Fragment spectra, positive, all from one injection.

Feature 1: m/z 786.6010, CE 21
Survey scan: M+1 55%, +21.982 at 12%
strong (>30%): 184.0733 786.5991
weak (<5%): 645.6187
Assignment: PC 36:2, C44H84NO8P, [M+H]+; phosphatidylcholine by its class-specific fragments. Sum composition; the individual chains are not resolved. Observed at 521 s.
Annotated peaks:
- 786.5991 = C44H85NO8P+ (precursor)
- 184.0733 = C5H15NO4P+

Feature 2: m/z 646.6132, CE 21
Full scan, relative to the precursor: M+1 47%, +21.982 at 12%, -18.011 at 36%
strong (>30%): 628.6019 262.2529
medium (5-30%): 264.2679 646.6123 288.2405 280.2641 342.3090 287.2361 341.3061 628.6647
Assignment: Ion C42H80NO3+, likely [M+H]+ of C42H79NO3; structure open. Class: Sphingolipids. Observed at 522 s.
Annotated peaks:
- 646.6123 = C42H80NO3+ (precursor)
- 628.6019 = C42H78NO2+ loss of H2O
- 287.2361 = C20H31O+
- 280.2641 = C18H34NO+
- 264.2679 = C18H34N+
- 262.2529 = C18H32N+

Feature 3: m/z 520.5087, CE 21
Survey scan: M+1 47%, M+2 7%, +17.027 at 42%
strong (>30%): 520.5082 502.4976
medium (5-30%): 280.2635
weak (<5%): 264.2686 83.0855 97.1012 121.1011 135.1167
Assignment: Ion formula C34H66NO2+; adduct and structure open. Observed at 522 s.
Annotated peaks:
- 520.5082 = C34H66NO2+ (precursor)
- 502.4976 = C34H64NO+ loss of H2O
- 280.2635 = C18H34NO+
- 264.2686 = C18H34N+

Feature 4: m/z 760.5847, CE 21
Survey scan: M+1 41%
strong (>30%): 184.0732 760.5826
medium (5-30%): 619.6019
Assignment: Ion C42H83NO8P+, likely [M+H]+ of C42H82NO8P; structure open. Class: Glycerophospholipids. Observed at 522 s.
Annotated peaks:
- 760.5826 = C42H83NO8P+ (precursor)
- 619.6019 = C41H79O3+ loss of CH4NO5P
- 184.0732 = C5H15NO4P+

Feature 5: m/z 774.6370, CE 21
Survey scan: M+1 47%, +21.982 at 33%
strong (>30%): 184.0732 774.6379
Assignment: [M+H]+ of PC O-36:1, C44H88NO7P. Observed at 523 s.
Annotated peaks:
- 774.6379 = C44H89NO7P+ (precursor)
- 184.0732 = C5H15NO4P+

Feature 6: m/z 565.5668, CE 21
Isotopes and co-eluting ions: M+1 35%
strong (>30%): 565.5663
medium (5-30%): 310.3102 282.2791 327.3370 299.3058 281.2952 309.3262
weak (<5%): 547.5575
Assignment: Ion formula C36H73N2O2+; adduct and structure open. Class: Fatty Acyls. Observed at 523 s.
Annotated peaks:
- 565.5663 = C36H73N2O2+ (precursor)
- 547.5575 = C36H71N2O+ loss of H2O
- 327.3370 = C20H43N2O+
- 310.3102 = C20H40NO+
- 309.3262 = C20H41N2+
- 299.3058 = C18H39N2O+
- 282.2791 = C18H36NO+
- 281.2952 = C18H37N2+

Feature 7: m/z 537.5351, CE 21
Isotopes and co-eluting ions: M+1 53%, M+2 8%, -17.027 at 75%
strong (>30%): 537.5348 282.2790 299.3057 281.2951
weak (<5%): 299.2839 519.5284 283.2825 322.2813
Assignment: Ion C34H69N2O2+, likely [M+H]+ of C34H68N2O2; structure open. Observed at 524 s.
Possible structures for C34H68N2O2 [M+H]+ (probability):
- 0.58 N-[2-(hexadecanoylamino)ethyl]hexadecanamide, CCCCCCCCCCCCCCCC(=O)NCCNC(=O)CCCCCCCCCCCCCCC
- 0.42 not listed
Annotated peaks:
- 537.5348 = C34H69N2O2+ (precursor)
- 299.3057 = C18H39N2O+
- 282.2790 = C18H36NO+
- 281.2951 = C18H37N2+

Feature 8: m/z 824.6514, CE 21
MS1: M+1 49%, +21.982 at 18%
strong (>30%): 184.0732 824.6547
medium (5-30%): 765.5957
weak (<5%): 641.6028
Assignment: ether phosphatidylcholine; PC O-40:4; C48H90NO7P; [M+H]+. Sum composition; the individual chains are not resolved. Observed at 524 s.
Annotated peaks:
- 824.6547 = C48H91NO7P+ (precursor)
- 641.6028 = C47H77+ loss of CH14NO7P
- 184.0732 = C5H15NO4P+

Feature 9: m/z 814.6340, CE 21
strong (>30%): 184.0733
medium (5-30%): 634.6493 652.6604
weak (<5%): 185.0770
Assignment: Ion C46H89NO8P+, likely [M+H]+ of C46H88NO8P; structure open. Class: Glycerophospholipids. Observed at 528 s.
Annotated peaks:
- 652.6604 = C42H86NO3+ loss of C4H3O5P
- 634.6493 = C42H84NO2+ loss of C4H5O6P
- 184.0733 = C5H15NO4P+

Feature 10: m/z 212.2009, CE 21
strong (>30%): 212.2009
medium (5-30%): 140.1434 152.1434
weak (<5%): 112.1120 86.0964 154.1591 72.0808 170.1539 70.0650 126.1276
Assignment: Ion formula C13H26NO+; adduct and structure open. Observed at 528 s.
Annotated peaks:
- 212.2009 = C13H26NO+ (precursor)
- 170.1539 = C10H20NO+ loss of C3H6
- 154.1591 = C10H20N+ loss of C3H6O
- 152.1434 = C10H18N+ loss of C3H8O
- 140.1434 = C9H18N+ loss of C4H8O
- 126.1276 = C8H16N+ loss of C5H10O
- 112.1120 = C7H14N+ loss of C6H12O
- 86.0964 = C5H12N+ loss of C8H14O
- 72.0808 = C4H10N+ loss of C9H16O
- 70.0650 = C4H8N+ loss of C9H18O

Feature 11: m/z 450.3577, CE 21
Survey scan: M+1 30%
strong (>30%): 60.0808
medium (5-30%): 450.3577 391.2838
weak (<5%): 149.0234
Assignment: Ion formula C27H48NO4+; adduct and structure open. Observed at 529 s.
Annotated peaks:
- 450.3577 = C27H48NO4+ (precursor)
- 391.2838 = C24H39O4+ loss of C3H9N
- 149.0234 = C8H5O3+
- 60.0808 = C3H10N+

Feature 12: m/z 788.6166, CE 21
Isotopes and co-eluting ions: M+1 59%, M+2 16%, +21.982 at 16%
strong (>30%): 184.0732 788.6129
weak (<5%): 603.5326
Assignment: [M+H]+ of PC 36:1, C44H86NO8P. Observed at 530 s.
Annotated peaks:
- 788.6129 = C44H87NO8P+ (precursor)
- 184.0732 = C5H15NO4P+

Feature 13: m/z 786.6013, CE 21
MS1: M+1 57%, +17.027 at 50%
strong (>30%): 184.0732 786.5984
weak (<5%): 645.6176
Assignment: Lipid: PC 36:2 (C44H84NO8P, [M+H]+). Observed at 530 s.
Annotated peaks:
- 786.5984 = C44H85NO8P+ (precursor)
- 184.0732 = C5H15NO4P+

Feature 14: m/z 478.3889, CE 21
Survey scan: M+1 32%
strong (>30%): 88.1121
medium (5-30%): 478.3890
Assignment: Ion formula C29H52NO4+; adduct and structure open. Class: Steroids and steroid derivatives. Observed at 531 s.
Annotated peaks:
- 478.3890 = C29H52NO4+ (precursor)
- 88.1121 = C5H14N+

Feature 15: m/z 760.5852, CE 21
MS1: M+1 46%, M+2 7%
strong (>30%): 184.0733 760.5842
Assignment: Ion C42H83NO8P+, likely [M+H]+ of C42H82NO8P; structure open. Class: Glycerophospholipids. Observed at 531 s.
Annotated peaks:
- 760.5842 = C42H83NO8P+ (precursor)
- 184.0733 = C5H15NO4P+

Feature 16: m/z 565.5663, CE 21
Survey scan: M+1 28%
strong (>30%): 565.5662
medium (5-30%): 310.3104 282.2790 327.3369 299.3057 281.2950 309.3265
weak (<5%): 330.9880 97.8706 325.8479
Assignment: Ion formula C36H73N2O2+; adduct and structure open. Class: Fatty Acyls. Observed at 532 s.
Annotated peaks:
- 565.5662 = C36H73N2O2+ (precursor)
- 327.3369 = C20H43N2O+
- 310.3104 = C20H40NO+
- 309.3265 = C20H41N2+
- 299.3057 = C18H39N2O+
- 282.2790 = C18H36NO+
- 281.2950 = C18H37N2+

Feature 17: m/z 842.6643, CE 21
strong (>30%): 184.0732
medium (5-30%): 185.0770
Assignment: Ion C48H93NO8P+, likely [M+H]+ of C48H92NO8P; structure open. Class: Glycerophospholipids. Observed at 533 s.
Annotated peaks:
- 184.0732 = C5H15NO4P+

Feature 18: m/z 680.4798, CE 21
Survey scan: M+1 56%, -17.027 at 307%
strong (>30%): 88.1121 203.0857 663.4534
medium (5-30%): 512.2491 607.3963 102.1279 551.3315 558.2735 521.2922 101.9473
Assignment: Ion formula C42H67NO4P+; adduct and structure open. Another ion of the same compound would help confirm this. Observed at 535 s.
Annotated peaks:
- 663.4534 = C42H64O4P+ loss of NH3
- 203.0857 = C16H11+

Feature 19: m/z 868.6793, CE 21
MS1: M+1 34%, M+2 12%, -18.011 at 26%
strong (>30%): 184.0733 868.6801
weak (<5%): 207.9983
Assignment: Lipid: PC 42:3 (C50H94NO8P, [M+H]+). Only the total of carbons and double bonds is known. Observed at 535 s.
Annotated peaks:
- 868.6801 = C50H95NO8P+ (precursor)
- 184.0733 = C5H15NO4P+

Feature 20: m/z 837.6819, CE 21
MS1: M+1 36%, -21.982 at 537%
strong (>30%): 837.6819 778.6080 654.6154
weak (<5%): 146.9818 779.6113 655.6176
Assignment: Ion formula C47H95N2NaO6P+; adduct and structure open. Class: Sphingolipids. Observed at 536 s.
Annotated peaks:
- 837.6819 = C47H95N2NaO6P+ (precursor)
- 778.6080 = C44H86NNaO6P+ loss of C3H9N
- 654.6154 = C42H81NNaO2+ loss of C5H14NO4P
- 146.9818 = C2H5NaO4P+

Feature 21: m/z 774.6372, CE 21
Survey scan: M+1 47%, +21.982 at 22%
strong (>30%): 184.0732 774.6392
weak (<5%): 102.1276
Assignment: Lipid: PC O-36:1 (C44H88NO7P, [M+H]+). Sum composition; the individual chains are not resolved. Observed at 536 s.
Annotated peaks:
- 774.6392 = C44H89NO7P+ (precursor)
- 184.0732 = C5H15NO4P+

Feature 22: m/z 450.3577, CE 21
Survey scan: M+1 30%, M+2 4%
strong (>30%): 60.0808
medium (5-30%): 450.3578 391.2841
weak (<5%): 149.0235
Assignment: Ion formula C27H48NO4+; adduct and structure open. Observed at 537 s.
Annotated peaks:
- 450.3578 = C27H48NO4+ (precursor)
- 391.2841 = C24H39O4+ loss of C3H9N
- 60.0808 = C3H10N+

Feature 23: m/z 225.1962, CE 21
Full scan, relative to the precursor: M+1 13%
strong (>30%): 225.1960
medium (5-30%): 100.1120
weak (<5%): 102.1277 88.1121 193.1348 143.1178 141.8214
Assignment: C13H24N2O, seen as [M+H]+; assigned to Dicyclohexylurea, O=C(NC1CCCCC1)NC1CCCCC1. Class: Organic carbonic acids and derivatives. Observed at 538 s.
Possible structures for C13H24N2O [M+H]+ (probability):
- 0.92 Dicyclohexylurea, O=C(NC1CCCCC1)NC1CCCCC1
- 0.08 not listed
Annotated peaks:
- 225.1960 = C13H25N2O+ (precursor)
- 143.1178 = C7H15N2O+ (*NC(=O)NC1CCCCC1)
- 102.1277 = C6H16N+ loss of C7H9NO
- 100.1120 = C6H14N+ (*NC1CCCCC1)
- 88.1121 = C5H14N+ loss of C8H11NO

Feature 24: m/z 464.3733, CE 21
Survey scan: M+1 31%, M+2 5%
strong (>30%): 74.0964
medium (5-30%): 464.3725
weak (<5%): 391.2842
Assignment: Best ion formula, uncertain: C28H50NO4+. Observed at 538 s.
Annotated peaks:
- 464.3725 = C28H50NO4+ (precursor)
- 74.0964 = C4H12N+

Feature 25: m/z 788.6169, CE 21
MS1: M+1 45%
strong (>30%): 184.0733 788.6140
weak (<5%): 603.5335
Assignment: [M+H]+ of PC 36:1, C44H86NO8P. Observed at 539 s.
Annotated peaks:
- 788.6140 = C44H87NO8P+ (precursor)
- 603.5335 = C39H71O4+ loss of C5H16NO4P
- 184.0733 = C5H15NO4P+

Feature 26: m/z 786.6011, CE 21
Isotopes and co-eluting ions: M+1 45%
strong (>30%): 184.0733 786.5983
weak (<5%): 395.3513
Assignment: [M+H]+ of PC 36:2, C44H84NO8P (rule-based lipid annotation). Only the total of carbons and double bonds is known. Observed at 539 s.
Annotated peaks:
- 786.5983 = C44H85NO8P+ (precursor)
- 184.0733 = C5H15NO4P+

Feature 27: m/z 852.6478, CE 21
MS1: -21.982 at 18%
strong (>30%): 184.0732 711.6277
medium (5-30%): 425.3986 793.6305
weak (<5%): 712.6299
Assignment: Ion formula C49H91NO8P+; adduct and structure open. Class: Glycerophospholipids. Observed at 539 s.
Annotated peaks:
- 711.6277 = C47H83O4+ loss of C2H8NO4P
- 425.3986 = C27H53O3+
- 184.0732 = C5H15NO4P+

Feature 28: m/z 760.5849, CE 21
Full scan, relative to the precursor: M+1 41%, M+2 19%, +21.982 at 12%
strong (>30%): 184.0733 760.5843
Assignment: Fragments are those of a phosphatidylcholine. Mass fits PC 34:1, C42H82NO8P, as [M+H]+. Sum composition; the individual chains are not resolved. Observed at 540 s.
Annotated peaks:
- 760.5843 = C42H83NO8P+ (precursor)
- 184.0733 = C5H15NO4P+

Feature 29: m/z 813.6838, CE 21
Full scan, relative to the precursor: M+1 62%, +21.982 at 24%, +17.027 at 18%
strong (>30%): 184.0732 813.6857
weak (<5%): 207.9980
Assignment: Fragments are those of a sphingomyelin. Mass fits SM 42:2;O2, C47H93N2O6P, as [M+H]+. Observed at 541 s.
Annotated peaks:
- 813.6857 = C47H94N2O6P+ (precursor)
- 184.0732 = C5H15NO4P+

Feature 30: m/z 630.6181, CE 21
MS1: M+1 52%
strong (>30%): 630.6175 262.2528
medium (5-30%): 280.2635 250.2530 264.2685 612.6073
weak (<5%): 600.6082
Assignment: Ion formula C42H80NO2+; adduct and structure open. Class: Fatty Acyls. Observed at 541 s.
Annotated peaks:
- 630.6175 = C42H80NO2+ (precursor)
- 612.6073 = C42H78NO+ loss of H2O
- 280.2635 = C18H34NO+
- 264.2685 = C18H34N+
- 262.2528 = C18H32N+
- 250.2530 = C17H32N+

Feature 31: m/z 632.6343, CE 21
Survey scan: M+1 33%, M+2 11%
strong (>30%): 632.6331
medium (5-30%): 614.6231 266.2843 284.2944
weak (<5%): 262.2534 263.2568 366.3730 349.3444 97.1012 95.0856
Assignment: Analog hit: Cer 42:1;O2 | [M+H]+ | delta -18.0106 | -H2O. That gives C42H82NO2+. Reads as water lost: an anhydro form, or an in-source dehydration ion of the same compound. The formula is firmer than the structure. Observed at 543 s.
Annotated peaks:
- 632.6331 = C42H82NO2+ (precursor)
- 614.6231 = C42H80NO+ loss of H2O
- 366.3730 = C24H48NO+
- 284.2944 = C18H38NO+
- 266.2843 = C18H36N+
- 97.1012 = C7H13+
- 95.0856 = C7H11+

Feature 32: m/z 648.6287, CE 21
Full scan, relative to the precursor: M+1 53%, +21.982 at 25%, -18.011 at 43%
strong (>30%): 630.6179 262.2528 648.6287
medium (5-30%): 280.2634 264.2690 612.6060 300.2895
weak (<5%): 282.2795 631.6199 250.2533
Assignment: Ion formula C42H82NO3+; adduct and structure open. Observed at 543 s.
Annotated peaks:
- 648.6287 = C42H82NO3+ (precursor)
- 630.6179 = C42H80NO2+ loss of H2O
- 612.6060 = C42H78NO+ loss of 2 H2O
- 300.2895 = C18H38NO2+
- 282.2795 = C18H36NO+
- 280.2634 = C18H34NO+
- 264.2690 = C18H34N+
- 262.2528 = C18H32N+
- 250.2533 = C17H32N+

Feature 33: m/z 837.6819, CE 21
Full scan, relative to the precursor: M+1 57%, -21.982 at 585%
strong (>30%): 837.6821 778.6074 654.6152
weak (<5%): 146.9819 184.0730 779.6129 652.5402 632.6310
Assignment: Ion C47H95N2NaO6P+, likely [M+Na]+ of C47H95N2O6P; structure open. Class: Sphingolipids. Observed at 545 s.
Annotated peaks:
- 837.6821 = C47H95N2NaO6P+ (precursor)
- 778.6074 = C44H86NNaO6P+ loss of C3H9N
- 654.6152 = C42H81NNaO2+ loss of C5H14NO4P
- 146.9819 = C2H5NaO4P+

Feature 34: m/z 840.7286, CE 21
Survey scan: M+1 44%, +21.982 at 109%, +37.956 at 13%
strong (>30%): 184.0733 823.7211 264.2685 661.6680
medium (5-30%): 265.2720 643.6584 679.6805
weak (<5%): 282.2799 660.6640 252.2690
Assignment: Level 3: HexCer 18:1;O2/26:0 | C50H97NO8 | [M+H]+. Observed at 545 s.
Annotated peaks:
- 660.6640 = C44H86NO2+ loss of C6H12O6
- 282.2799 = C18H36NO+
- 264.2685 = C18H34N+

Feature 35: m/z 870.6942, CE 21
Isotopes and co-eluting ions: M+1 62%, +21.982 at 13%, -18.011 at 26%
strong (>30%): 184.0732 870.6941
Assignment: Ion C50H97NO8P+, likely [M+H]+ of C50H96NO8P; structure open. Class: Glycerophospholipids. Observed at 545 s.
Annotated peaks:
- 870.6941 = C50H97NO8P+ (precursor)
- 184.0732 = C5H15NO4P+

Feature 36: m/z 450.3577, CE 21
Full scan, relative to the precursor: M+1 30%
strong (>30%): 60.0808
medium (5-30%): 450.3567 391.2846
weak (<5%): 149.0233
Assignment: Ion formula C27H48NO4+; adduct and structure open. Observed at 546 s.
Annotated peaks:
- 450.3567 = C27H48NO4+ (precursor)
- 391.2846 = C24H39O4+ loss of C3H9N
- 149.0233 = C8H5O3+
- 60.0808 = C3H10N+

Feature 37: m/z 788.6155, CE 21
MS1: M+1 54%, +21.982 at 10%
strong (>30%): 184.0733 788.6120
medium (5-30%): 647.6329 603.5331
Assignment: Lipid: PC 36:1 (C44H86NO8P, [M+H]+). Only the total of carbons and double bonds is known. Observed at 547 s.
Annotated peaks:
- 788.6120 = C44H87NO8P+ (precursor)
- 647.6329 = C43H83O3+ loss of CH4NO5P
- 603.5331 = C39H71O4+ loss of C5H16NO4P
- 184.0733 = C5H15NO4P+

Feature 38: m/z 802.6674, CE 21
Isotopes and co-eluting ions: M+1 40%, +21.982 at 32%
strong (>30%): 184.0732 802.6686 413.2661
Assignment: Level 3: PC O-38:1 | C46H92NO7P | [M+H]+. Observed at 547 s.
Annotated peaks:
- 802.6686 = C46H93NO7P+ (precursor)
- 413.2661 = C19H42O7P+
- 184.0732 = C5H15NO4P+

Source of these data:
Species: Homo sapiens; human cytomegalovirus
Mass spectrometer: Thermo Orbitrap Exploris 240
Sample metadata: time: 72 hours post infection; strain: primary human foreskin fibroblasts (HFF); treatment: HCMV infection with vehicle (water); method: positive mode, reversed phase C18; material: cultured primary fibroblast cells; chromatography: Reversed phase; Phenomenex Kinetex C18 (100 x 2.1mm,2.6um)
Project: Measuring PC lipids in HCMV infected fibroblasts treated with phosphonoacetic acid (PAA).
